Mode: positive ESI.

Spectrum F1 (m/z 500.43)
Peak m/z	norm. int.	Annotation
109.101	184	C8H13+
121.101	113	C9H13+
127.112	294	C8H15O+
135.117	117	C10H15+
145.122	71	C8H17O2+
149.132	61	C11H17+
201.148	1000	C11H21O3+
229.179	228	C13H25O3+
257.211	162	C15H29O3+
265.253	58	C18H33O+
283.226	149	C17H31O3+
311.257	169	C19H35O3+ loss of C10H23NO2
339.289	660	C21H39O3+ loss of C8H19NO2
465.393	322	C29H53O4+ loss of H2O + NH3
Call: Fragments are those of a diacylglycerol. Mass fits DG 8:0_18:1, C29H54O5, as [M+NH4]+. Double-bond positions are not determined. Elutes at 8.2 min.

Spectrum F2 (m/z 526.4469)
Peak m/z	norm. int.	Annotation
107.086	63	C8H11+
109.102	107	C8H13+
121.101	78	C9H13+
123.117	57	C9H15+
135.117	99	C10H15+
137.132	71	C10H17+
155.143	199	C10H19O+
173.153	74	C10H21O2+
227.164	86	C13H23O3+
229.180	1000	C13H25O3+
263.237	52	C18H31O+
337.273	539	C21H37O3+ loss of C10H23NO2
339.289	70	C21H39O3+ loss of C10H21NO2
491.409	184	C31H55O4+ loss of H2O + NH3
Call: [M+NH4]+ of DG 10:0_18:2, C31H56O5 (rule-based lipid annotation). Elutes at 8.3 min.

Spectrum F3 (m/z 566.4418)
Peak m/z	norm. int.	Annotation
107.086	114	C8H11+
109.101	171	C8H13+
119.086	62	C9H11+
121.101	160	C9H13+
127.112	571	C8H15O+
133.101	70	C10H13+
135.117	125	C10H15+
149.132	81	C11H17+
161.132	59	C12H17+
261.221	210	C18H29O+
271.190	1000	C15H27O4+
405.299	231	C25H41O4+ loss of C8H19NO2
433.331	82	C27H45O4+ loss of C6H15NO2
461.362	198	C29H49O4+ loss of C4H11NO2
Call: Lipid: TG 30:3 (C33H56O6, [M+NH4]+). Elutes at 8.3 min.

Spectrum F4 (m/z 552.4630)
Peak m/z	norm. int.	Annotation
107.086	96	C8H11+
109.101	310	C8H13+
121.101	144	C9H13+
123.117	91	C9H15+
133.101	86	C10H13+
135.117	138	C10H15+
149.132	92	C11H17+
163.148	71	C12H19+
183.174	107	C12H23O+
255.195	82	C15H27O3+
257.211	1000	C15H29O3+
261.221	198	C18H29O+
335.257	481	C21H35O3+
517.424	98	C33H57O4+ loss of H2O + NH3
Call: Head-group and chain ions give diacylglycerol: DG 12:0_18:3, C33H58O5, [M+NH4]+. Elutes at 8.3 min.

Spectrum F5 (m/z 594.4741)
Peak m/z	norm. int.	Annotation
107.086	186	C8H11+
109.101	201	C8H13+
121.101	195	C9H13+
127.112	293	C8H15O+
135.117	319	C10H15+
149.132	104	C11H17+
155.143	313	C10H19O+
261.221	232	C18H29O+
297.205	238	C17H29O4+
299.221	1000	C17H31O4+
405.299	188	C25H41O4+ loss of C10H23NO2
433.331	136	C27H45O4+ loss of C8H19NO2
461.362	160	C29H49O4+ loss of C6H15NO2
489.393	190	C31H53O4+ loss of C4H11NO2
Call: Level 3: TG 32:3 | C35H60O6 | [M+NH4]+. Elutes at 8.5 min.

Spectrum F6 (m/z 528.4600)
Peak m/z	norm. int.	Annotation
109.101	151	C8H13+
121.101	126	C9H13+
135.117	113	C10H15+
137.132	62	C10H17+
155.143	193	C10H19O+
173.154	82	C10H21O2+
229.180	1000	C13H25O3+
243.159	77	C13H23O4+
257.210	112	C15H29O3+
283.226	226	C17H31O3+
285.242	245	C17H33O3+
311.258	92	C19H35O3+
339.289	672	C21H39O3+ loss of C10H23NO2
493.425	381	C31H57O4+ loss of H2O + NH3
Call: Lipid: DG 28:1 (C31H58O5, [M+NH4]+). Elutes at 8.5 min.

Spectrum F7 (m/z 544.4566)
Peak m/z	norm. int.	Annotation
109.101	429	C8H13+
123.117	65	C9H15+
127.112	771	C8H15O+
137.132	134	C10H17+
155.143	729	C10H19O+
165.164	39
183.174	295	C12H23O+
211.205	35
299.221	178	C17H31O4+
327.252	1000	C19H35O4+
355.284	954	C21H39O4+ loss of C10H23NO2
383.315	771	C23H43O4+ loss of C8H19NO2
411.346	551	C25H47O4+ loss of C6H15NO2
447.347	32
Call: C31H62NO6+ fits the precursor and fragments; [M+NH4]+ of C31H58O6. Structure not assigned. Elutes at 8.6 min.

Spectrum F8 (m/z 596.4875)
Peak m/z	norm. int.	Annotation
107.086	87	C8H11+
109.101	235	C8H13+
121.101	93	C9H13+
123.117	90	C9H15+
127.112	390	C8H15O+
135.117	186	C10H15+
155.143	227	C10H19O+
263.236	121	C18H31O+
299.221	1000	C17H31O4+
353.268	99	C21H37O4+
407.315	174	C25H43O4+ loss of C10H23NO2
435.347	260	C27H47O4+ loss of C8H19NO2
463.378	272	C29H51O4+ loss of C6H15NO2
491.408	146	C31H55O4+ loss of C4H11NO2
Call: [M+NH4]+ of TG 32:2, C35H62O6 (rule-based lipid annotation). Only the total of carbons and double bonds is known. Elutes at 8.7 min.

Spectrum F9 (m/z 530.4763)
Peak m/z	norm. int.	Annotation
109.101	295	C8H13+
111.117	63	C8H15+
123.117	117	C9H15+
183.174	146	C12H23O+
201.185	82	C12H25O2+
211.205	109	C14H27O+
229.180	115	C13H25O3+
229.214	72
239.237	73	C16H31O+
257.211	1000	C15H29O3+
285.242	955	C17H33O3+
313.273	940	C19H37O3+
341.306	83	C21H41O3+ loss of C10H23NO2
495.440	433	C31H59O4+ loss of H2O + NH3
Call: Lipid: DG 28:0 (C31H60O5, [M+NH4]+). Only the total of carbons and double bonds is known. Elutes at 8.7 min.

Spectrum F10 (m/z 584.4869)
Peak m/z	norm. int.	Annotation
109.101	609	C8H13+
113.096	290	C7H13O+
121.102	284	C9H13+
123.117	275	C9H15+
127.112	546	C8H15O+
135.117	593	C10H15+
285.206	840	C16H29O4+
299.222	587	C17H31O4+
341.268	343	C20H37O4+
397.332	275	C24H45O4+ loss of C10H21NO2
409.330	223	C25H45O4+ loss of C9H21NO2
423.348	526	C26H47O4+ loss of C8H19NO2
437.365	308
451.378	1000	C28H51O4+ loss of C6H15NO2
Call: triacylglycerol; TG 31:1; C34H62O6; [M+NH4]+. Elutes at 8.7 min.

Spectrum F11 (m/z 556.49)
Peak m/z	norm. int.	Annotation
109.101	390	C8H13+
111.117	154	C8H15+
121.101	244	C9H13+
123.117	93	C9H15+
135.117	186	C10H15+
183.174	241	C12H23O+
257.211	1000	C15H29O3+
257.239	66
283.227	646	C17H31O3+
285.241	355
311.257	214	C19H35O3+
313.273	621	C19H37O3+
339.289	761	C21H39O3+
521.455	532	C33H61O4+ loss of H2O + NH3
Call: DG 30:1, C33H62O5, [M+NH4]+; diacylglycerol by its class-specific fragments. Elutes at 8.8 min.

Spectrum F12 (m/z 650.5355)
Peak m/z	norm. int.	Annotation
109.101	236	C8H13+
121.101	175	C9H13+
135.117	133	C10H15+
183.174	104	C12H23O+
282.315	1000	C19H40N+
353.268	290	C21H37O4+
355.284	371	C21H39O4+
407.315	145	C25H43O4+
433.330	124	C27H45O4+
492.550	94
517.424	107	C33H57O4+ loss of C6H15NO2
520.581	488
522.596	132
538.592	155
Call: Precursor ion composition C39H72NO6+; no structure assigned. Elutes at 8.9 min.

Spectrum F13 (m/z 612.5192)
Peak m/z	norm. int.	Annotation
109.101	810	C8H13+
121.101	439	C9H13+
123.117	319	C9H15+
127.112	320	C8H15O+
135.117	637	C10H15+
155.143	586	C10H19O+
313.237	1000	C18H33O4+
327.252	598	C19H35O4+
353.268	714	C21H37O4+
369.299	748	C22H41O4+
423.347	639	C26H47O4+ loss of C10H23NO2
437.362	334	C27H49O4+ loss of C9H21NO2
479.408	734	C30H55O4+ loss of C6H15NO2
507.441	315	C32H59O4+ loss of C4H11NO2
Call: Lipid: TG 33:1 (C36H66O6, [M+NH4]+). Elutes at 9.0 min.

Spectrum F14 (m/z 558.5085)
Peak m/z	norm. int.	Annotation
109.101	203	C8H13+
111.117	57	C8H15+
123.117	108	C9H15+
137.133	67	C10H17+
211.205	98	C14H27O+
229.216	45	C14H29O2+
239.236	63	C16H31O+
257.211	83	C15H29O3+
257.246	51
285.242	1000	C17H33O3+
313.273	846	C19H37O3+
341.305	71	C21H41O3+
523.471	274	C33H63O4+ loss of H2O + NH3
558.505	74	C33H68NO5+ precursor
Call: Level 3: DG 14:0_16:0 | C33H64O5 | [M+NH4]+. Branching and the place of the chain on the backbone are not determined. Elutes at 9.0 min.

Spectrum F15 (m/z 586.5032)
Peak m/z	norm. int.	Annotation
109.101	655	C8H13+
123.117	272	C9H15+
155.143	193	C10H19O+
183.174	479	C12H23O+
225.221	197	C15H29O+
299.221	391	C17H31O4+
313.237	630	C18H33O4+
327.252	1000	C19H35O4+
341.268	413	C20H37O4+
355.284	177	C21H39O4+
369.299	720	C22H41O4+
383.315	225	C23H43O4+
397.331	234	C24H45O4+ loss of C10H23NO2
481.425	752	C30H57O4+ loss of C4H11NO2
Call: triacylglycerol; TG 31:0; C34H64O6; [M+NH4]+. Sum composition; the individual chains are not resolved. Elutes at 9.0 min.

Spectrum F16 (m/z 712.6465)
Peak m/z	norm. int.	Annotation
109.102	614	C8H13+
123.117	285	C9H15+
127.112	262	C8H15O+
155.143	271	C10H19O+
183.174	203	C12H23O+
211.206	281	C14H27O+
239.237	309	C16H31O+
383.315	380	C23H43O4+
397.332	296	C24H45O4+
411.349	260
439.378	1000	C27H51O4+
467.409	598	C29H55O4+
495.439	300	C31H59O4+
523.472	453	C33H63O4+ loss of C10H23NO2
Call: [M+NH4]+ of TG 40:0, C43H82O6 (rule-based lipid annotation). Elutes at 9.1 min.

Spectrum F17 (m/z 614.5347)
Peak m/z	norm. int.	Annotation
109.101	467	C8H13+
111.117	175	C8H15+
123.117	281	C9H15+
137.132	154	C10H17+
183.174	102	C12H23O+
211.205	289	C14H27O+
225.221	164	C15H29O+
327.253	223	C19H35O4+
341.268	454	C20H37O4+
355.284	1000	C21H39O4+
369.299	829	C22H41O4+
383.315	145	C23H43O4+
397.331	204	C24H45O4+
509.456	584	C32H61O4+ loss of C4H11NO2
Call: Lipid: TG 33:0 (C36H68O6, [M+NH4]+). Elutes at 9.4 min.

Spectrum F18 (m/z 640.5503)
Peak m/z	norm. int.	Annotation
109.101	713	C8H13+
111.117	277	C8H15+
121.101	410	C9H13+
123.117	489	C9H15+
135.117	398	C10H15+
211.205	248	C14H27O+
341.268	875	C20H37O4+
355.284	821	C21H39O4+
367.285	233	C22H39O4+
369.299	584	C22H41O4+
381.299	520	C23H41O4+
395.315	658	C24H43O4+
409.330	308	C25H45O4+
535.471	1000	C34H63O4+ loss of C4H11NO2
Call: Level 3: TG 35:1 | C38H70O6 | [M+NH4]+. Elutes at 9.4 min.

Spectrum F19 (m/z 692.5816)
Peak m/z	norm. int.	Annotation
107.086	215	C8H11+
109.101	491	C8H13+
121.101	339	C9H13+
123.117	269	C9H15+
135.116	413	C10H15+
149.132	224	C11H17+
261.221	361	C18H29O+
282.316	242	C19H40N+
395.316	498	C24H43O4+
397.331	1000	C24H45O4+
405.299	282	C25H41O4+
407.315	324	C25H43O4+
433.330	293	C27H45O4+
587.501	301	C38H67O4+ loss of C4H11NO2
Call: The ion is best explained as C42H78NO6+. Elutes at 9.4 min.

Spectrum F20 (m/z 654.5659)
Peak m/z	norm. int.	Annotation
109.101	500	C8H13+
121.101	212	C9H13+
123.117	229	C9H15+
135.117	283	C10H15+
183.174	207	C12H23O+
211.205	178	C14H27O+
355.284	1000	C21H39O4+
381.299	456	C23H41O4+
383.314	247	C23H43O4+
409.331	416	C25H45O4+
411.346	223	C25H47O4+
437.362	306	C27H49O4+
521.456	489	C33H61O4+ loss of C6H15NO2
549.487	224	C35H65O4+ loss of C4H11NO2
Call: Lipid: TG 36:1 (C39H72O6, [M+NH4]+). Only the total of carbons and double bonds is known. Elutes at 9.6 min.

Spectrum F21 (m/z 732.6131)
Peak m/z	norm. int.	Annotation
105.070	110	C8H9+
107.086	333	C8H11+
109.101	343	C8H13+
111.117	104	C8H15+
121.101	583	C9H13+
135.117	571	C10H15+
149.133	321	C11H17+
161.132	101	C12H17+
261.221	331	C18H29O+
265.254	202
433.331	594	C27H45O4+
435.344	106
437.361	1000	C27H49O4+
599.499	351
Call: [M+NH4]+ of TG 42:4, C45H78O6 (rule-based lipid annotation). Elutes at 9.7 min.

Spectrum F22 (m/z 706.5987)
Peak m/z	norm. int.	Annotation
107.086	211	C8H11+
109.101	530	C8H13+
121.101	350	C9H13+
123.117	288	C9H15+
133.101	134	C10H13+
135.117	345	C10H15+
149.132	230	C11H17+
263.236	190	C18H31O+
265.253	239	C18H33O+
407.315	903	C25H43O4+
409.331	1000	C25H45O4+
411.346	314	C25H47O4+
433.331	136	C27H45O4+
601.518	394	C39H69O4+ loss of C4H11NO2
Call: triacylglycerol; TG 40:3; C43H76O6; [M+NH4]+. Elutes at 9.7 min.

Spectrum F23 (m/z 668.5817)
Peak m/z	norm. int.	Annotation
109.101	322	C8H13+
111.117	178	C8H15+
121.101	149	C9H13+
123.117	212	C9H15+
135.117	173	C10H15+
137.132	103	C10H17+
265.252	127	C18H33O+
369.299	1000	C22H41O4+
383.315	87	C23H43O4+
397.330	126	C24H45O4+
409.331	482	C25H45O4+
423.346	131	C26H47O4+
535.470	101	C34H63O4+ loss of C6H15NO2
563.502	361	C36H67O4+ loss of C4H11NO2
Call: triacylglycerol; TG 37:1; C40H74O6; [M+NH4]+. Elutes at 9.8 min.

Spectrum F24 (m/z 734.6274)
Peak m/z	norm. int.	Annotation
109.101	416	C8H13+
111.117	114	C8H15+
121.101	287	C9H13+
123.117	246	C9H15+
133.101	116	C10H13+
135.117	456	C10H15+
137.132	125	C10H17+
149.132	188	C11H17+
163.148	129	C12H19+
263.237	236	C18H31O+
265.252	266	C18H33O+
435.346	898	C27H47O4+
437.362	1000	C27H49O4+
601.519	469	C39H69O4+ loss of C6H15NO2
Call: triacylglycerol; TG 42:3; C45H80O6; [M+NH4]+. Only the total of carbons and double bonds is known. Elutes at 10.2 min.

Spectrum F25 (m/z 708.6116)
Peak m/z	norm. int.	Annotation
107.086	133	C8H11+
109.101	502	C8H13+
121.101	236	C9H13+
123.117	258	C9H15+
135.117	246	C10H15+
137.132	140	C10H17+
149.132	123	C11H17+
239.236	181	C16H31O+
263.236	165	C18H31O+
409.330	499	C25H45O4+
411.346	1000	C25H47O4+
435.346	748	C27H47O4+
437.361	151	C27H49O4+
575.503	543	C37H67O4+ loss of C6H15NO2
Call: Lipid: TG 40:2 (C43H78O6, [M+NH4]+). Sum composition; the individual chains are not resolved. Elutes at 10.2 min.

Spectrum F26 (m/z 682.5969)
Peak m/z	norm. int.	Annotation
109.101	285	C8H13+
111.117	91	C8H15+
121.101	138	C9H13+
123.117	160	C9H15+
135.117	154	C10H15+
137.132	67	C10H17+
149.132	69	C11H17+
151.148	53	C11H19+
239.236	175	C16H31O+
247.242	75	C18H31+
265.252	203	C18H33O+
383.315	1000	C23H43O4+
409.331	771	C25H45O4+
577.518	408	C37H69O4+ loss of C4H11NO2
Call: Lipid: TG 38:1 (C41H76O6, [M+NH4]+). Elutes at 10.2 min.

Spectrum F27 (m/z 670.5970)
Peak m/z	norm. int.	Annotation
109.101	778	C8H13+
123.117	383	C9H15+
127.112	388	C8H15O+
137.132	211	C10H17+
155.143	245	C10H19O+
211.206	204	C14H27O+
383.315	334	C23H43O4+
397.331	1000	C24H45O4+
411.346	848	C25H47O4+
425.362	629	C26H49O4+
453.393	263	C28H53O4+
481.424	289	C30H57O4+ loss of C10H23NO2
509.456	362	C32H61O4+ loss of C8H19NO2
537.487	348	C34H65O4+ loss of C6H15NO2
Call: Level 3: TG 37:0 | C40H76O6 | [M+NH4]+. Sum composition; the individual chains are not resolved. Elutes at 10.5 min.

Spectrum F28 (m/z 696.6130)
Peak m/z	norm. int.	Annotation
109.101	413	C8H13+
111.117	149	C8H15+
121.101	210	C9H13+
123.117	227	C9H15+
135.117	219	C10H15+
137.132	145	C10H17+
265.252	150	C18H33O+
397.331	1000	C24H45O4+
409.331	303	C25H45O4+
411.347	201	C25H47O4+
423.347	209	C26H47O4+
437.362	377	C27H49O4+
563.502	344	C36H67O4+ loss of C6H15NO2
591.532	165	C38H71O4+ loss of C4H11NO2
Call: Level 3: TG 39:1 | C42H78O6 | [M+NH4]+. Only the total of carbons and double bonds is known. Elutes at 10.5 min.

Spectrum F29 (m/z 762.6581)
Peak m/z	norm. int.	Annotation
107.086	317	C8H11+
109.101	771	C8H13+
121.101	368	C9H13+
123.117	342	C9H15+
127.112	155	C8H15O+
135.117	399	C10H15+
149.133	253	C11H17+
155.143	306	C10H19O+
261.221	382	C18H29O+
465.395	306	C29H53O4+
467.409	1000	C29H55O4+
489.393	543	C31H53O4+
545.459	138	C35H61O4+
573.488	380	C37H65O4+ loss of C10H23NO2
Call: [M+NH4]+ of TG 44:3, C47H84O6 (rule-based lipid annotation). Sum composition; the individual chains are not resolved. Elutes at 11.1 min.

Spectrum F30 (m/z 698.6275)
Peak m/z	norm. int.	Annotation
109.101	837	C8H13+
123.117	374	C9H15+
127.112	469	C8H15O+
137.132	238	C10H17+
155.143	281	C10H19O+
225.221	209	C15H29O+
239.237	254	C16H31O+
411.346	408	C25H47O4+
425.362	1000	C26H49O4+
439.378	738	C27H51O4+
453.394	545	C28H53O4+
509.456	451	C32H61O4+ loss of C10H23NO2
537.486	460	C34H65O4+ loss of C8H19NO2
565.517	245	C36H69O4+ loss of C6H15NO2
Call: Level 3: TG 39:0 | C42H80O6 | [M+NH4]+. Elutes at 11.5 min.

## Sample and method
Organisms in the study include: Homo sapiens, Felis catus
Acquired on: qExactive
Study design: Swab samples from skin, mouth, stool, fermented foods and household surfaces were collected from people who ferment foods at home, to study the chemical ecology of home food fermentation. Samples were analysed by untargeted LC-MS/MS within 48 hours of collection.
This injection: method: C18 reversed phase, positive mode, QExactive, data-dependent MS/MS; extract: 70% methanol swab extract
Data set: Fermentation Festival Samples GNPS
MassIVE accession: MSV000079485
